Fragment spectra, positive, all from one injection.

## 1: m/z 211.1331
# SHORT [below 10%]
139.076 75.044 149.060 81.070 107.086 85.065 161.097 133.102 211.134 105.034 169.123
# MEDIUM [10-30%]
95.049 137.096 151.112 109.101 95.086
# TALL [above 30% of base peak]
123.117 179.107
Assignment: Ion formula C12H19O3+; adduct and structure open. Estimated probability 1.00. RT 3.4 min.
Annotated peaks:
75.044 C3H7O2+ (C9H12O lost)
81.070 C6H9+ (C6H10O3 lost)
85.065 C5H9O+ (C7H10O2 lost)
95.049 C6H7O+ (C6H12O2 lost)
95.086 C7H11+ (C5H8O3 lost)
107.086 C8H11+ (C4H8O3 lost)
109.101 C8H13+ (C4H6O3 lost)
123.117 C9H15+ (C3H4O3 lost)
133.102 C10H13+ (C2H6O3 lost)
137.096 C9H13O+ (C3H6O2 lost)
139.076 C8H11O2+ (C4H8O lost)
149.060 C9H9O2+ (C3H10O lost)
151.112 C10H15O+ (C2H4O2 lost)
161.097 C11H13O+ (CH6O2 lost)
179.107 C11H15O2+ (CH4O lost)
211.134 C12H19O3+ (precursor)

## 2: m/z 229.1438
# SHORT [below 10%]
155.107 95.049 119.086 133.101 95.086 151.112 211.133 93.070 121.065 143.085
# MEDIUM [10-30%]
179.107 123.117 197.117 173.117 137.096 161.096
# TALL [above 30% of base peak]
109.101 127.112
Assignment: Ion C12H21O4+, likely [M+H]+ of C12H20O4; structure open. Class: Keto acids and derivatives. Estimated probability 0.99. RT 3.4 min.
Annotated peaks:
95.049 C6H7O+ (C6H14O3 lost)
109.101 C8H13+ (C4H8O4 lost)
119.086 C9H11+ (C3H10O4 lost)
123.117 C9H15+ (C3H6O4 lost)
127.112 C8H15O+ (C4H6O3 lost)
133.101 C10H13+ (C2H8O4 lost)
137.096 C9H13O+ (C3H8O3 lost)
155.107 C9H15O2+ (C3H6O2 lost)
161.096 C11H13O+ (CH8O3 lost)
173.117 C9H17O3+ (C3H4O lost)
179.107 C11H15O2+ (CH6O2 lost)
197.117 C11H17O3+ (CH4O lost)

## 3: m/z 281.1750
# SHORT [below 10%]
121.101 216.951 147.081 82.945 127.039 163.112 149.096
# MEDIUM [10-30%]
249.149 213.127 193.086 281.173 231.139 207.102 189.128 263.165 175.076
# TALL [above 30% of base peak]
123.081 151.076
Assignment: Ion formula C16H25O4+; adduct and structure open. Estimated probability 1.00. RT 3.5 min.
Annotated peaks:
121.101 C9H13+ (C7H12O4 lost)
123.081 C8H11O+ (C8H14O3 lost)
127.039 C6H7O3+ (C10H18O lost)
147.081 C10H11O+ (C6H14O3 lost)
149.096 C10H13O+ (C6H12O3 lost)
151.076 C9H11O2+ (C7H14O2 lost)
163.112 C11H15O+ (C5H10O3 lost)
189.128 C13H17O+ (C3H8O3 lost)
193.086 C11H13O3+ (C5H12O lost)
207.102 C12H15O3+ (C4H10O lost)
213.127 C15H17O+ (CH8O3 lost)
231.139 C15H19O2+ (CH6O2 lost)
249.149 C15H21O3+ (CH4O lost)
263.165 C16H23O3+ (H2O lost)
281.173 C16H25O4+ (precursor)

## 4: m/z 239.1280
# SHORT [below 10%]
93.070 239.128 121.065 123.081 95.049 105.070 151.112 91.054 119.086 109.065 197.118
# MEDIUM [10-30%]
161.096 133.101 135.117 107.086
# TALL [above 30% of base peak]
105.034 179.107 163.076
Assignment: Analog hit: Loliolide | CC1(C)CC(O)CC2(C)OC(=O)C=C12 | [M+H]+ | delta +42.0106 | +C2H2O. So [M+H]+ of C13H18O4. Treat the relationship as a lead only. RT 3.6 min.
Annotated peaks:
91.054 C7H7+ (C6H12O4 lost)
93.070 C7H9+ (C6H10O4 lost)
95.049 C6H7O+ (C7H12O3 lost)
105.070 C8H9+ (C5H10O4 lost)
107.086 C8H11+ (C5H8O4 lost)
109.065 C7H9O+ (C6H10O3 lost)
119.086 C9H11+ (C4H8O4 lost)
121.065 C8H9O+ (C5H10O3 lost)
123.081 C8H11O+ (C5H8O3 lost)
133.101 C10H13+ (C3H6O4 lost)
135.117 C10H15+ (C3H4O4 lost)
151.112 C10H15O+ (C3H4O3 lost)
161.096 C11H13O+ (C2H6O3 lost)
163.076 C10H11O2+ (C3H8O2 lost)
179.107 C11H15O2+ (C2H4O2 lost)
197.118 C11H17O3+ (C2H2O lost)
239.128 C13H19O4+ (precursor)

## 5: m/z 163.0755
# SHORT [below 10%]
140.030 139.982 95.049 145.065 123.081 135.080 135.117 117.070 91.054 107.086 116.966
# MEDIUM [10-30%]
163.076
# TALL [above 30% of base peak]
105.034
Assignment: Ion formula C10H11O2+; adduct and structure open. May be an in-source fragment. Estimated probability 1.00. RT 3.6 min.
Annotated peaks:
105.034 C7H5O+ (C3H6O lost)
163.076 C10H11O2+ (precursor)

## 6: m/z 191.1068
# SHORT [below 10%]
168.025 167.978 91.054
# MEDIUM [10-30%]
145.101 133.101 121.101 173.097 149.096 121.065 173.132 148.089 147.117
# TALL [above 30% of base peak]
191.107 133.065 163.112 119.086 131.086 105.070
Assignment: Ion formula C12H15O2+; adduct and structure open. Estimated probability 1.00. RT 3.7 min.
Annotated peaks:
91.054 C7H7+ (C5H8O2 lost)
105.070 C8H9+ (C4H6O2 lost)
119.086 C9H11+ (C3H4O2 lost)
121.065 C8H9O+ (C4H6O lost)
121.101 C9H13+ (C3H2O2 lost)
131.086 C10H11+ (C2H4O2 lost)
133.065 C9H9O+ (C3H6O lost)
133.101 C10H13+ (C2H2O2 lost)
145.101 C11H13+ (CH2O2 lost)
147.117 C11H15+ (CO2 lost)
148.089 C10H12O+•
149.096 C10H13O+ (C2H2O lost)
163.112 C11H15O+ (CO lost)
173.097 C12H13O+ (H2O lost)
191.107 C12H15O2+ (precursor)

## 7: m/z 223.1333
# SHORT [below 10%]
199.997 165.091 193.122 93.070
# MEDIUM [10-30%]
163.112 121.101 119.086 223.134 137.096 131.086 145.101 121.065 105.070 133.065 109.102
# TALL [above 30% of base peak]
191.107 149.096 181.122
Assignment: Ion formula C13H19O3+; adduct and structure open. Estimated probability 0.99. RT 3.7 min.
Annotated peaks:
93.070 C7H9+ (C6H10O3 lost)
105.070 C8H9+ (C5H10O3 lost)
109.102 C8H13+ (C5H6O3 lost)
119.086 C9H11+ (C4H8O3 lost)
121.065 C8H9O+ (C5H10O2 lost)
121.101 C9H13+ (C4H6O3 lost)
131.086 C10H11+ (C3H8O3 lost)
133.065 C9H9O+ (C4H10O2 lost)
137.096 C9H13O+ (C4H6O2 lost)
145.101 C11H13+ (C2H6O3 lost)
149.096 C10H13O+ (C3H6O2 lost)
163.112 C11H15O+ (C2H4O2 lost)
165.091 C10H13O2+ (C3H6O lost)
181.122 C11H17O2+ (C2H2O lost)
191.107 C12H15O2+ (CH4O lost)
193.122 C12H17O2+ (CH2O lost)
223.134 C13H19O3+ (precursor)

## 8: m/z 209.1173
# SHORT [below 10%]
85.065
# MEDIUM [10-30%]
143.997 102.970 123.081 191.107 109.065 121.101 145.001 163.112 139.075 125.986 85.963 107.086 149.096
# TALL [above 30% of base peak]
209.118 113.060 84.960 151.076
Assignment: Ion formula C12H17O3+; adduct and structure open. Estimated probability 0.99. RT 3.7 min.
Annotated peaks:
85.065 C5H9O+ (C7H8O2 lost)
107.086 C8H11+ (C4H6O3 lost)
109.065 C7H9O+ (C5H8O2 lost)
113.060 C6H9O2+ (C6H8O lost)
121.101 C9H13+ (C3H4O3 lost)
123.081 C8H11O+ (C4H6O2 lost)
139.075 C8H11O2+ (C4H6O lost)
149.096 C10H13O+ (C2H4O2 lost)
151.076 C9H11O2+ (C3H6O lost)
163.112 C11H15O+ (CH2O2 lost)
191.107 C12H15O2+ (H2O lost)
209.118 C12H17O3+ (precursor)

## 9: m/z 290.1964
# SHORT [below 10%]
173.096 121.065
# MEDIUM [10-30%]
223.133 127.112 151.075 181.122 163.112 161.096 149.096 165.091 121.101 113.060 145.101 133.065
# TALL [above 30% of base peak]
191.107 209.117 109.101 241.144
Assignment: Ion formula C14H28NO5+; adduct and structure open. Estimated probability 0.99. RT 3.7 min.
Annotated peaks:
109.101 C8H13+ (C6H15NO5 lost)
113.060 C6H9O2+ (C8H19NO3 lost)
121.065 C8H9O+ (C6H19NO4 lost)
121.101 C9H13+ (C5H15NO5 lost)
127.112 C8H15O+ (C6H13NO4 lost)
133.065 C9H9O+ (C5H19NO4 lost)
145.101 C11H13+ (C3H15NO5 lost)
149.096 C10H13O+ (C4H15NO4 lost)
151.075 C9H11O2+ (C5H17NO3 lost)
161.096 C11H13O+ (C3H15NO4 lost)
163.112 C11H15O+ (C3H13NO4 lost)
173.096 C12H13O+ (C2H15NO4 lost)
181.122 C11H17O2+ (C3H11NO3 lost)
191.107 C12H15O2+ (C2H13NO3 lost)
209.117 C12H17O3+ (C2H11NO2 lost)
223.133 C13H19O3+ (CH9NO2 lost)
241.144 C13H21O4+ (CH7NO lost)

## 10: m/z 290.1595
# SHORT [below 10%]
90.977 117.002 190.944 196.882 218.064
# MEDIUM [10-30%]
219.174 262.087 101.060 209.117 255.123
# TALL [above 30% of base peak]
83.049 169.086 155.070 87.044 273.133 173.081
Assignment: Ion formula C13H24NO6+; adduct and structure open. Estimated probability 1.00. RT 3.8 min.
Annotated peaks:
83.049 C5H7O+
87.044 C4H7O2+
101.060 C5H9O2+ (C8H15NO4 lost)
155.070 C8H11O3+ (C5H13NO3 lost)
169.086 C9H13O3+ (C4H11NO3 lost)
173.081 C8H13O4+ (C5H11NO2 lost)
209.117 C12H17O3+ (CH7NO3 lost)
255.123 C13H19O5+ (H2O + NH3 lost)
273.133 C13H21O6+ (NH3 lost)

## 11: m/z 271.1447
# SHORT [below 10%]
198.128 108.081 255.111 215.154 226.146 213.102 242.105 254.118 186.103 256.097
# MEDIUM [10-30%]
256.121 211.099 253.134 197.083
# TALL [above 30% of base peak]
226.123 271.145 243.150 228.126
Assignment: Ion C16H19N2O2+, likely [M+H]+ of C16H18N2O2; structure open. Estimated probability 0.91. RT 3.9 min.
Annotated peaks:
108.081 C7H10N+ (C9H9NO2 lost)
197.083 C13H11NO+•
198.128 C14H16N+ (C2H3NO2 lost)
211.099 C14H13NO+•
215.154 C14H19N2+ (C2O2 lost)
226.123 C15H16NO+ (CH3NO lost)
228.126 C14H16N2O+•
243.150 C15H19N2O+ (CO lost)
253.134 C16H17N2O+ (H2O lost)
254.118 C16H16NO2+ (NH3 lost)
256.121 C15H16N2O2+•
271.145 C16H19N2O2+ (precursor)

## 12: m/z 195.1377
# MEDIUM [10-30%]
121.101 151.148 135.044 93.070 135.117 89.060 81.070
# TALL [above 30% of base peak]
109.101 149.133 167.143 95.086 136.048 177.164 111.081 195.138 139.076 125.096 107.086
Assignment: Ion formula C12H19O2+; adduct and structure open. Estimated probability 1.00. RT 4.0 min.
Annotated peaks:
81.070 C6H9+ (C6H10O2 lost)
93.070 C7H9+ (C5H10O2 lost)
95.086 C7H11+ (C5H8O2 lost)
107.086 C8H11+ (C4H8O2 lost)
109.101 C8H13+ (C4H6O2 lost)
111.081 C7H11O+ (C5H8O lost)
121.101 C9H13+ (C3H6O2 lost)
125.096 C8H13O+ (C4H6O lost)
135.117 C10H15+ (C2H4O2 lost)
139.076 C8H11O2+ (C4H8 lost)
149.133 C11H17+ (CH2O2 lost)
151.148 C11H19+ (CO2 lost)
167.143 C11H19O+ (CO lost)
195.138 C12H19O2+ (precursor)

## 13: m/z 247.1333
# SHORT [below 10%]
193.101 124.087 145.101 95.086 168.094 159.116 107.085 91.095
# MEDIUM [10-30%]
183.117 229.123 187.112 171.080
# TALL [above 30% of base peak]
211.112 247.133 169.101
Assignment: Ion formula C15H19O3+; adduct and structure open. Estimated probability 1.00. RT 4.0 min.
Annotated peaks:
169.101 C13H13+ (C2H6O3 lost)
171.080 C12H11O+ (C3H8O2 lost)
183.117 C14H15+ (CH2O2 + H2O lost)
187.112 C13H15O+ (C2H4O2 lost)
193.101 C15H13+ (3 H2O lost)
211.112 C15H15O+ (2 H2O lost)
229.123 C15H17O2+ (H2O lost)
247.133 C15H19O3+ (precursor)

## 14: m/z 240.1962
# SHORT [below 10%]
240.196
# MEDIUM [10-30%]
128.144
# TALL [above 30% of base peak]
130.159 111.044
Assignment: Ion C14H26NO2+, likely [M+H]+ of C14H25NO2; structure open. Estimated probability 0.92. RT 4.0 min.
Chance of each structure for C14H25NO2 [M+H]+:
[5-[(octylamino)methyl]furan-2-yl]methanol, CCCCCCCCNCc1ccc(CO)o1 (0.45)
[5-[(dibutylamino)methyl]furan-2-yl]methanol, CCCCN(CCCC)Cc1ccc(CO)o1 (0.24)
[5-[[bis(2-methylpropyl)amino]methyl]furan-2-yl]methanol, CC(C)CN(Cc1ccc(CO)o1)CC(C)C (0.04)
something else (0.27)
Annotated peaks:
111.044 C6H7O2+ (C8H19N lost)
128.144 C8H18N+ (C6H8O2 lost)
130.159 C8H20N+ (C6H6O2 lost)
240.196 C14H26NO2+ (precursor)

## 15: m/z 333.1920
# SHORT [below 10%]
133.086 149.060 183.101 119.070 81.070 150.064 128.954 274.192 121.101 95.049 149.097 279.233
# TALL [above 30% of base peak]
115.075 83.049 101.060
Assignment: Ion C16H29O7+, likely [M+H]+ of C16H28O7; structure open. Class: Fatty Acyls. Estimated probability 0.98. RT 4.1 min.
Annotated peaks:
83.049 C5H7O+
101.060 C5H9O2+
115.075 C6H11O2+
133.086 C6H13O3+

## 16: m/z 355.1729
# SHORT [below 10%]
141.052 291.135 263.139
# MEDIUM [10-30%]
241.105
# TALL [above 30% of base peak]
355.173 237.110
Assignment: Ion C16H28NaO7+, likely [M+Na]+ of C16H28O7; structure open. Estimated probability 0.98. RT 4.1 min.
Chance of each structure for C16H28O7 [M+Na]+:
COC(=O)C(OC(=O)C(OC(=O)C(O)C(C)C)C(C)C)C(C)C (0.07)
CCCCC(O)C(=O)OC(=O)C(CCC)OC(=O)C(O)C(C)C (0.03)
something else (0.90)
Annotated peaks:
141.052 C5H10NaO3+
237.110 C11H18NaO4+ (C5H10O3 lost)
241.105 C10H18NaO5+ (C6H10O2 lost)
355.173 C16H28NaO7+ (precursor)

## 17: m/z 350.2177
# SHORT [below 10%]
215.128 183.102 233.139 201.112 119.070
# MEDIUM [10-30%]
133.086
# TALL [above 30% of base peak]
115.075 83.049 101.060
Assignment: Ion C16H32NO7+, likely [M+NH4]+ of C16H28O7; structure open. Estimated probability 0.99. RT 4.1 min.
Annotated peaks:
83.049 C5H7O+
101.060 C5H9O2+
115.075 C6H11O2+
133.086 C6H13O3+
183.102 C10H15O3+ (C6H17NO4 lost)
201.112 C10H17O4+ (C6H15NO3 lost)
215.128 C11H19O4+ (C5H13NO3 lost)
233.139 C11H21O5+ (C5H11NO2 lost)

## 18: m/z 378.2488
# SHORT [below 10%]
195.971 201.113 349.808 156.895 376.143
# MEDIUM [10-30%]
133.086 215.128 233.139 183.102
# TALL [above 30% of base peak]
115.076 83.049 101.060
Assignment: Ion C18H36NO7+, likely [M+NH4]+ of C18H32O7; structure open. Estimated probability 0.96. RT 4.1 min.
Annotated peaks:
83.049 C5H7O+
101.060 C5H9O2+
115.076 C6H11O2+
133.086 C6H13O3+
183.102 C10H15O3+ (C8H21NO4 lost)
201.113 C10H17O4+ (C8H19NO3 lost)
215.128 C11H19O4+ (C7H17NO3 lost)
233.139 C11H21O5+ (C7H15NO2 lost)

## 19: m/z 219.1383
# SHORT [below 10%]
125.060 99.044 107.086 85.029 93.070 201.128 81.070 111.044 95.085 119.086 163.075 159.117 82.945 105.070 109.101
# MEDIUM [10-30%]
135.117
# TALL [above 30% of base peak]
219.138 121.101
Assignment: Ion formula C14H19O2+; adduct and structure open. Estimated probability 1.00. RT 4.1 min.
Annotated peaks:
81.070 C6H9+ (C8H10O2 lost)
85.029 C4H5O2+ (C10H14 lost)
93.070 C7H9+ (C7H10O2 lost)
95.085 C7H11+ (C7H8O2 lost)
99.044 C5H7O2+ (C9H12 lost)
105.070 C8H9+ (C6H10O2 lost)
107.086 C8H11+ (C6H8O2 lost)
111.044 C6H7O2+ (C8H12 lost)
119.086 C9H11+ (C5H8O2 lost)
121.101 C9H13+ (C5H6O2 lost)
125.060 C7H9O2+ (C7H10 lost)
135.117 C10H15+ (C4H4O2 lost)
159.117 C12H15+ (C2H4O2 lost)
163.075 C10H11O2+ (C4H8 lost)
201.128 C14H17O+ (H2O lost)
219.138 C14H19O2+ (precursor)

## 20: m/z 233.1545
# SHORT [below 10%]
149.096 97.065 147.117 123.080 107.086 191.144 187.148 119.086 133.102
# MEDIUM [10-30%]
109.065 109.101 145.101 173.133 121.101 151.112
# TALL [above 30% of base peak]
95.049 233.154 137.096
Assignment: Ion formula C15H21O2+; adduct and structure open. Estimated probability 1.00. RT 4.1 min.
Annotated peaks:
95.049 C6H7O+ (C9H14O lost)
97.065 C6H9O+ (C9H12O lost)
107.086 C8H11+ (C7H10O2 lost)
109.065 C7H9O+ (C8H12O lost)
109.101 C8H13+ (C7H8O2 lost)
119.086 C9H11+ (C6H10O2 lost)
121.101 C9H13+ (C6H8O2 lost)
123.080 C8H11O+ (C7H10O lost)
133.102 C10H13+ (C5H8O2 lost)
137.096 C9H13O+ (C6H8O lost)
145.101 C11H13+ (C4H8O2 lost)
147.117 C11H15+ (C4H6O2 lost)
149.096 C10H13O+ (C5H8O lost)
151.112 C10H15O+ (C5H6O lost)
173.133 C13H17+ (C2H4O2 lost)
187.148 C14H19+ (CH2O2 lost)
191.144 C13H19O+ (C2H2O lost)
233.154 C15H21O2+ (precursor)

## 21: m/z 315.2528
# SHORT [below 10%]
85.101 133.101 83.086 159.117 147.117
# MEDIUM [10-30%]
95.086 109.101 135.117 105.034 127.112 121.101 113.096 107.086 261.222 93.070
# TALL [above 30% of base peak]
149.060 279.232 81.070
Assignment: Tentative: FA 18:1;O2 (C18H34O4, [M+H]+). (fatty acid). RT 4.1 min.
Annotated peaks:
81.070 C6H9+
83.086 C6H11+
85.101 C6H13+
93.070 C7H9+
95.086 C7H11+
105.034 C7H5O+
107.086 C8H11+
109.101 C8H13+
113.096 C7H13O+
121.101 C9H13+ (C9H22O4 lost)
133.101 C10H13+ (C8H22O4 lost)
135.117 C10H15+ (C8H20O4 lost)
147.117 C11H15+ (C7H20O4 lost)
261.222 C18H29O+ (3 H2O lost)
279.232 C18H31O2+ (2 H2O lost)

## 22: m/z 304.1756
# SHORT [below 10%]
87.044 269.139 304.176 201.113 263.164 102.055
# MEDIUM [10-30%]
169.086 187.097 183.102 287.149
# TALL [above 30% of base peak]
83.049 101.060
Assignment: Ion formula C14H26NO6+; adduct and structure open. Estimated probability 1.00. RT 4.2 min.
Annotated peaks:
83.049 C5H7O+
87.044 C4H7O2+
101.060 C5H9O2+
169.086 C9H13O3+ (C5H13NO3 lost)
183.102 C10H15O3+ (C4H11NO3 lost)
187.097 C9H15O4+ (C5H11NO2 lost)
269.139 C14H21O5+ (H2O + NH3 lost)
287.149 C14H23O6+ (NH3 lost)
304.176 C14H26NO6+ (precursor)

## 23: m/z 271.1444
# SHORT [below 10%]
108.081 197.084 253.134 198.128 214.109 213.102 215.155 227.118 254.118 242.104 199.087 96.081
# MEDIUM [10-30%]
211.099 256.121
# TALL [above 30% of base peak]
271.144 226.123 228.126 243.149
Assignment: Ion C16H19N2O2+, likely [M+H]+ of C16H18N2O2; structure open. Estimated probability 0.92. RT 4.2 min.
Annotated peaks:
96.081 C6H10N+ (C10H9NO2 lost)
108.081 C7H10N+ (C9H9NO2 lost)
197.084 C13H11NO+•
198.128 C14H16N+ (C2H3NO2 lost)
199.087 C12H11N2O+ (C4H8O lost)
211.099 C14H13NO+•
213.102 C13H13N2O+ (C3H6O lost)
215.155 C14H19N2+ (C2O2 lost)
226.123 C15H16NO+ (CH3NO lost)
227.118 C14H15N2O+ (C2H4O lost)
228.126 C14H16N2O+•
243.149 C15H19N2O+ (CO lost)
253.134 C16H17N2O+ (H2O lost)
254.118 C16H16NO2+ (NH3 lost)
256.121 C15H16N2O2+•
271.144 C16H19N2O2+ (precursor)

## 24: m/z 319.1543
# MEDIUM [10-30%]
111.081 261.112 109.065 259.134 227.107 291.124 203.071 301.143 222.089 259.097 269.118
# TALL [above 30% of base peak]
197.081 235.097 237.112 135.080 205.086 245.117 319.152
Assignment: Ion C18H23O5+, likely [M+H]+ of C18H22O5; structure open. Estimated probability 0.74. RT 4.2 min.
Annotated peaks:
109.065 C7H9O+
111.081 C7H11O+
135.080 C9H11O+ (C9H12O4 lost)
197.081 C10H13O4+ (C8H10O lost)
203.071 C12H11O3+ (C6H12O2 lost)
205.086 C12H13O3+ (C6H10O2 lost)
222.089 C12H14O4+•
227.107 C15H15O2+ (C3H8O3 lost)
235.097 C13H15O4+ (C5H8O lost)
237.112 C13H17O4+ (C5H6O lost)
245.117 C15H17O3+ (C3H6O2 lost)
259.097 C15H15O4+ (C3H8O lost)
259.134 C16H19O3+ (C2H4O2 lost)
261.112 C15H17O4+ (C3H6O lost)
269.118 C17H17O3+ (CH6O2 lost)
291.124 C16H19O5+ (C2H4 lost)
301.143 C18H21O4+ (H2O lost)
319.152 C18H23O5+ (precursor)

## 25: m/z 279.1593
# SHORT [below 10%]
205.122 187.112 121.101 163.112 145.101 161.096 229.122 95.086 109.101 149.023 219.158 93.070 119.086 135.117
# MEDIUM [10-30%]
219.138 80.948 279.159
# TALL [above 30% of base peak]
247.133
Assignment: Ion C16H23O4+, likely [M+H]+ of C16H22O4; structure open. Estimated probability 0.92. RT 4.3 min.
Chance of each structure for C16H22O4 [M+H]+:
dimethyl 2-(2-adamantylidene)butanedioate, COC(=O)CC(C(=O)OC)=C1C2CC3CC(C2)CC1C3 (0.06)
COC(=O)C1=C(C(=O)OC)C2(C)C(C)=C(C)C1(C)C2C (0.06)
something else (0.88)
Annotated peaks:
219.138 C14H19O2+ (C2H4O2 lost)
247.133 C15H19O3+ (CH4O lost)
279.159 C16H23O4+ (precursor)

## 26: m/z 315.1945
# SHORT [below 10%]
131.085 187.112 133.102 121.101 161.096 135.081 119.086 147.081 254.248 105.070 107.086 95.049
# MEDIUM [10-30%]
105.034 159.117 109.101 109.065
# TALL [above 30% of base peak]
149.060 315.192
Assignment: Ion formula C20H27O3+; adduct and structure open. Estimated probability 1.00. RT 4.4 min.
Annotated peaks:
95.049 C6H7O+
105.034 C7H5O+
105.070 C8H9+
107.086 C8H11+
109.065 C7H9O+
109.101 C8H13+
119.086 C9H11+ (C11H16O3 lost)
121.101 C9H13+ (C11H14O3 lost)
131.085 C10H11+ (C10H16O3 lost)
133.102 C10H13+ (C10H14O3 lost)
135.081 C9H11O+ (C11H16O2 lost)
147.081 C10H11O+ (C10H16O2 lost)
149.060 C9H9O2+ (C11H18O lost)
159.117 C12H15+ (C8H12O3 lost)
161.096 C11H13O+ (C9H14O2 lost)
187.112 C13H15O+ (C7H12O2 lost)

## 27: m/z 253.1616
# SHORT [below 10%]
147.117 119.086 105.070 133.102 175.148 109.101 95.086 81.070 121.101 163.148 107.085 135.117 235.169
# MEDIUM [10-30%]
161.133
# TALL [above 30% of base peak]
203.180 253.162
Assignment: Ion formula C15H25OS+; adduct and structure open. Estimated probability 0.94. RT 4.4 min.
Annotated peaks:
105.070 C8H9+ (C7H16OS lost)
119.086 C9H11+ (C6H14OS lost)
133.102 C10H13+ (C5H12OS lost)
147.117 C11H15+ (C4H10OS lost)
161.133 C12H17+ (C3H8OS lost)
203.180 C15H23+ (H2OS lost)
253.162 C15H25OS+ (precursor)

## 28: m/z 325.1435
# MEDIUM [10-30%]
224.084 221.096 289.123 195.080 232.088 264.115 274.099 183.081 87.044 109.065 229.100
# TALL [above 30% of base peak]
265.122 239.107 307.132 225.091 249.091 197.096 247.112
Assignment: Ion formula C20H21O4+; adduct and structure open. Estimated probability 1.00. RT 4.4 min.
Annotated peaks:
87.044 C4H7O2+
109.065 C7H9O+
183.081 C13H11O+ (C7H10O3 lost)
195.080 C14H11O+ (C6H10O3 lost)
197.096 C14H13O+ (C6H8O3 lost)
221.096 C16H13O+ (C4H8O3 lost)
224.084 C15H12O2+•
225.091 C15H13O2+ (C5H8O2 lost)
232.088 C17H12O+•
239.107 C16H15O2+ (C4H6O2 lost)
247.112 C18H15O+ (C2H6O3 lost)
249.091 C17H13O2+ (C3H8O2 lost)
264.115 C18H16O2+•
265.122 C18H17O2+ (C2H4O2 lost)
274.099 C19H14O2+•
289.123 C20H17O2+ (2 H2O lost)
307.132 C20H19O3+ (H2O lost)

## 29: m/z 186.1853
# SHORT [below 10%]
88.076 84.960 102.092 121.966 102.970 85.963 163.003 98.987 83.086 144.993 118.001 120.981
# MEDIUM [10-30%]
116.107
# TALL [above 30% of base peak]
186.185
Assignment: Ion C11H24NO+, likely [M+H]+ of C11H23NO; structure open. Estimated probability 0.93. RT 4.4 min.
Chance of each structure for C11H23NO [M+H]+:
CCC(C)CNC(=O)C(C)C(C)C (in silico) (0.20)
3-methyl-N-(2-methylbutyl)pentanamide, CCC(C)CNC(=O)CC(C)CC (0.05)
N-[(2S)-2-methylbutyl]hexanamide, CCCCCC(=O)NCC(C)CC (0.05)
N-pentylhexanamide, CCCCCNC(=O)CCCCC (0.03)
something else (0.67)
Annotated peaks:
83.086 C6H11+ (C5H13NO lost)
88.076 C4H10NO+ (C7H14 lost)
102.092 C5H12NO+ (C6H12 lost)
116.107 C6H14NO+ (C5H10 lost)
186.185 C11H24NO+ (precursor)

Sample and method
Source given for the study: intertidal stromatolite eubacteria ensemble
Instrument: Q Exactive
Preparation in this study: Stromatolite extracts and Combiflash C18 fractions analysed by LC-MS/MS on a Q Exactive.
Setting: intertidal pool
Study: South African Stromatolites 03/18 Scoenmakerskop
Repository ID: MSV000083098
